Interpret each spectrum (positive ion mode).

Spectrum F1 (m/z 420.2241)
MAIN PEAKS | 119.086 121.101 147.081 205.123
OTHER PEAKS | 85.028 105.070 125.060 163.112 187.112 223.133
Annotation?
Ion C19H34NO9+, likely [M+NH4]+ of C19H30O9; structure open. Estimated probability 0.81. RT = 1.7 min.
Assigned peaks: m/z 85.028 C4H5O2+ | m/z 105.070 C8H9+ | m/z 119.086 C9H11+ | m/z 121.101 C9H13+ | m/z 125.060 C7H9O2+ | m/z 147.081 C10H11O+ | m/z 163.112 C11H15O+ | m/z 187.112 C13H15O+ | m/z 205.123 C13H17O2+ | m/z 223.133 C13H19O3+

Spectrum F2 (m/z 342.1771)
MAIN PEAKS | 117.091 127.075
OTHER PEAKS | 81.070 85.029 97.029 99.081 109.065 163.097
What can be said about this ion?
Ion C13H28NO9+, likely [M+NH4]+ of C13H24O9; structure open. Likely class: Fatty Acyls. Estimated probability 0.99. RT = 1.6 min.
Assigned peaks: m/z 85.029 C4H5O2+ | m/z 99.081 C6H11O+ | m/z 109.065 C7H9O+ | m/z 117.091 C6H13O2+ | m/z 127.075 C7H11O2+ | m/z 163.097 C7H15O4+

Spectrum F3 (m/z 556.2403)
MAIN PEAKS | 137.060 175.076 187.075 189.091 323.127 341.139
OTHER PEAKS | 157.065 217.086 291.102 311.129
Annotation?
C26H34O12, [M+NH4]+, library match (level 2). SMILES COc1cc(C(O)C2COC(c3ccc(OC4OC(CO)C(O)C(O)C4O)c(OC)c3)C2CO)ccc1O Isomers are not excluded. Class: Lignans, neolignans and related compounds / Lignan glycosides. RT = 1.7 min.
Assigned peaks: m/z 137.060 C8H9O2+ | m/z 157.065 C11H9O+ | m/z 175.076 C11H11O2+ | m/z 187.075 C12H11O2+ | m/z 189.091 C12H13O2+ | m/z 217.086 C13H13O3+ | m/z 291.102 C19H15O3+

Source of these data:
Sample origin: Cucumis melo
Instrument: q-exactive
Study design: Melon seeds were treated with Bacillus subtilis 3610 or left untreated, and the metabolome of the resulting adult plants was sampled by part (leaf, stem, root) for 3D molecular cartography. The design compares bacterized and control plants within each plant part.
Sample: treatment: untreated seeds (control); material: leaf; time: 45 days plant
Title: Bacterized plants 2 - control and 3610
